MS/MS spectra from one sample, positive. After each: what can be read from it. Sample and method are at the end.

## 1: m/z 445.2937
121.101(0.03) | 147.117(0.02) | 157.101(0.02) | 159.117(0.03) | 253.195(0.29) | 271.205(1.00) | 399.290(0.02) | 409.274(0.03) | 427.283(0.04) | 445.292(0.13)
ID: Ion C27H41O5+, likely [M+H]+ of C27H40O5; structure open. Likely class: Steroids and steroid derivatives. Confidence 0.94. Elutes at 3.7 min.
Peaks: m/z 445.292 C27H41O5+ (precursor); m/z 427.283 C27H39O4+ loss of H2O; m/z 271.205 C19H27O+; m/z 253.195 C19H25+

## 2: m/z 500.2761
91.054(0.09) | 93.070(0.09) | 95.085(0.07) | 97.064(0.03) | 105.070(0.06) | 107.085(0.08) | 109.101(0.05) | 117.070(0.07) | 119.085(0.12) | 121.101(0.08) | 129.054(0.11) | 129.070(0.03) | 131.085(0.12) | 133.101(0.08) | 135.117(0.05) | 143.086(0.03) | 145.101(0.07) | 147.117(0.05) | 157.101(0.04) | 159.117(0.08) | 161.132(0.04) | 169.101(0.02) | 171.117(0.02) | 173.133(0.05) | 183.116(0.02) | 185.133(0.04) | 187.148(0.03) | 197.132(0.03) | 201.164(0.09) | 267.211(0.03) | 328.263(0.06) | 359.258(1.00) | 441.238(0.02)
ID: Fragments are those of a lysophosphatidylethanolamine. Mass fits LPE 20:5, C25H42NO7P, as [M+H]+. Elutes at 6.0 min.
Peaks: m/z 359.258 C23H35O3+; m/z 328.263 C22H34NO+; m/z 201.164 C15H21+; m/z 185.133 C14H17+; m/z 173.133 C13H17+; m/z 159.117 C12H15+; m/z 147.117 C11H15+; m/z 145.101 C11H13+; m/z 135.117 C10H15+; m/z 133.101 C10H13+; m/z 131.085 C10H11+; m/z 129.054 C6H9O3+; m/z 121.101 C9H13+; m/z 119.085 C9H11+; m/z 117.070 C9H9+; m/z 109.101 C8H13+; m/z 107.085 C8H11+; m/z 105.070 C8H9+; m/z 95.085 C7H11+; m/z 93.070 C7H9+; m/z 91.054 C7H7+

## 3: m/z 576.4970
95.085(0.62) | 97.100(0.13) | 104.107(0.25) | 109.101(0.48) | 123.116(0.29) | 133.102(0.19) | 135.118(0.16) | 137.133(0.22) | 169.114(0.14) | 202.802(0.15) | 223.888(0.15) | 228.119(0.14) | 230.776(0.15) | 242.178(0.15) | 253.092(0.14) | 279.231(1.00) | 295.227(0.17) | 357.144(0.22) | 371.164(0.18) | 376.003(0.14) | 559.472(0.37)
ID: The ion is C36H66NO4+. Confidence 0.96. Elutes at 11.6 min.
Peaks: m/z 559.472 C36H63O4+ loss of NH3; m/z 295.227 C18H31O3+; m/z 279.231 C18H31O2+; m/z 137.133 C10H17+; m/z 123.116 C9H15+; m/z 109.101 C8H13+; m/z 104.107 C5H14NO+; m/z 95.085 C7H11+

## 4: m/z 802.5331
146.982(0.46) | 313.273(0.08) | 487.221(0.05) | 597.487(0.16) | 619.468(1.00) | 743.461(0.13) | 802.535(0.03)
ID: The ion is C44H78NNaO8P+. Likely class: Glycerophospholipids. Confidence 0.99. Elutes at 17.4 min.
Peaks: m/z 802.535 C44H78NNaO8P+ (precursor); m/z 743.461 C41H69NaO8P+ loss of C3H9N; m/z 597.487 C39H65O4+; m/z 487.221 C25H37NaO6P+; m/z 313.273 C19H37O3+; m/z 146.982 C2H5NaO4P+

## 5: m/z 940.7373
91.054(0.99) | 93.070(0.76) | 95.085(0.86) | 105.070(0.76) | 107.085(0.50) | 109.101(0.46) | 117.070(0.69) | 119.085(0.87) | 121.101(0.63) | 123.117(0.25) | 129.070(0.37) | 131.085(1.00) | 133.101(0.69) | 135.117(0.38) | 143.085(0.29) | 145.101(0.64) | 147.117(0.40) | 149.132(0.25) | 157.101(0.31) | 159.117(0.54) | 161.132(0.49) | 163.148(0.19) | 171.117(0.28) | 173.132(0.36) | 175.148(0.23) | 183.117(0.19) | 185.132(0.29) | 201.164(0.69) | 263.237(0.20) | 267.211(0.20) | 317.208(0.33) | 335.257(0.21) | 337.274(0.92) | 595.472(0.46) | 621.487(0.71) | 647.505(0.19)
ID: Level 3: TG 58:12 | C61H94O6 | [M+NH4]+. Elutes at 25.6 min.
Peaks: m/z 647.505 C46H65NO+•; m/z 621.487 C41H65O4+; m/z 595.472 C39H63O4+; m/z 337.274 C21H37O3+; m/z 335.257 C21H35O3+; m/z 267.211 C20H27+; m/z 263.237 C18H31O+; m/z 201.164 C15H21+; m/z 185.132 C14H17+; m/z 183.117 C14H15+; m/z 175.148 C13H19+; m/z 173.132 C13H17+; m/z 171.117 C13H15+; m/z 163.148 C12H19+; m/z 161.132 C12H17+; m/z 159.117 C12H15+; m/z 157.101 C12H13+; m/z 149.132 C11H17+; m/z 147.117 C11H15+; m/z 145.101 C11H13+; m/z 143.085 C11H11+; m/z 135.117 C10H15+; m/z 133.101 C10H13+; m/z 131.085 C10H11+; m/z 129.070 C10H9+; m/z 123.117 C9H15+; m/z 121.101 C9H13+; m/z 119.085 C9H11+; m/z 117.070 C9H9+; m/z 109.101 C8H13+; m/z 107.085 C8H11+; m/z 105.070 C8H9+; m/z 95.085 C7H11+; m/z 93.070 C7H9+; m/z 91.054 C7H7+

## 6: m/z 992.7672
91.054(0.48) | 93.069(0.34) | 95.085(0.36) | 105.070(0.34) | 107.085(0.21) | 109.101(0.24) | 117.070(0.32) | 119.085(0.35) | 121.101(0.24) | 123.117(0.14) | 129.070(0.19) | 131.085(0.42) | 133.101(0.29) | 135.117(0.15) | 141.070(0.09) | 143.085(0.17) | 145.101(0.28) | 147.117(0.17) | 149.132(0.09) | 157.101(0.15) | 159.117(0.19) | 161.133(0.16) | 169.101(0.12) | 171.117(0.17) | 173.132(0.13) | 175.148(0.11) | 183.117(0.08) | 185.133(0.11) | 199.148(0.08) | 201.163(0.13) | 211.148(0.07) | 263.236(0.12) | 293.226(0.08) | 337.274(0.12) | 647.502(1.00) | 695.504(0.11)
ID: triacylglycerol; TG 62:14; C65H98O6; [M+NH4]+. Elutes at 26.0 min.
Peaks: m/z 695.504 C47H67O4+; m/z 647.502 C43H67O4+; m/z 337.274 C21H37O3+; m/z 293.226 C22H29+; m/z 263.236 C18H31O+; m/z 211.148 C16H19+; m/z 201.163 C15H21+; m/z 199.148 C15H19+; m/z 185.133 C14H17+; m/z 183.117 C14H15+; m/z 175.148 C13H19+; m/z 173.132 C13H17+; m/z 171.117 C13H15+; m/z 169.101 C13H13+; m/z 161.133 C12H17+; m/z 159.117 C12H15+; m/z 157.101 C12H13+; m/z 149.132 C11H17+; m/z 147.117 C11H15+; m/z 145.101 C11H13+; m/z 143.085 C11H11+; m/z 141.070 C11H9+; m/z 135.117 C10H15+; m/z 133.101 C10H13+; m/z 131.085 C10H11+; m/z 129.070 C10H9+; m/z 123.117 C9H15+; m/z 121.101 C9H13+; m/z 119.085 C9H11+; m/z 117.070 C9H9+; m/z 109.101 C8H13+; m/z 107.085 C8H11+; m/z 105.070 C8H9+; m/z 95.085 C7H11+; m/z 93.069 C7H9+; m/z 91.054 C7H7+

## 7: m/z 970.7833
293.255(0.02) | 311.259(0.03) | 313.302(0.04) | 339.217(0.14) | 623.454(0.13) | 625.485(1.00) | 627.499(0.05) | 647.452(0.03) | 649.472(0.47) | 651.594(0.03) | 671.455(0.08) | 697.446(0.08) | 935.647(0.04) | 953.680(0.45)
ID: The ion is C63H104NO6+. Likely class: Glycerolipids. Confidence 0.92. Elutes at 26.7 min.
Peaks: m/z 627.499 C40H67O5+; m/z 625.485 C43H63NO2+•; m/z 623.454 C39H61NO5+•; m/z 339.217 C19H31O5+

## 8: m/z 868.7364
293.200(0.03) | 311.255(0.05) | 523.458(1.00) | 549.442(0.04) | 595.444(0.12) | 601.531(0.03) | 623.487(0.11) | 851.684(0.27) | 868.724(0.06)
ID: The ion is C55H98NO6+. Confidence 0.92. Elutes at 26.8 min.

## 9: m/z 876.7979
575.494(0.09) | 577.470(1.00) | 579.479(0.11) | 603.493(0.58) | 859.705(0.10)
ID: The ion is C55H106NO6+. Likely class: Glycerolipids. Confidence 0.93. Elutes at 28.2 min.
Peaks: m/z 577.470 C35H63NO5+•

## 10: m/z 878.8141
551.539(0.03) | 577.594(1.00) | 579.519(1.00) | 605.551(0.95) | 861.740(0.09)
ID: The ion is C55H108NO6+. Likely class: Glycerolipids. Confidence 1.00. Elutes at 28.6 min.
Peaks: m/z 605.551 C39H73O4+

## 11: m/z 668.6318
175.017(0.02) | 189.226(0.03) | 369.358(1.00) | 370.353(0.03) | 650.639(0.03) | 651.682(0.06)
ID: The ion is C45H82NO2+. Likely class: Steroids and steroid derivatives. Confidence 1.00. Elutes at 29.0 min.

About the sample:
Species: Homo sapiens
Acquired on: LTQ Velos ETD
Method: LC-MS/MS lipidomics positive mode
Material: blood plasma
Clinical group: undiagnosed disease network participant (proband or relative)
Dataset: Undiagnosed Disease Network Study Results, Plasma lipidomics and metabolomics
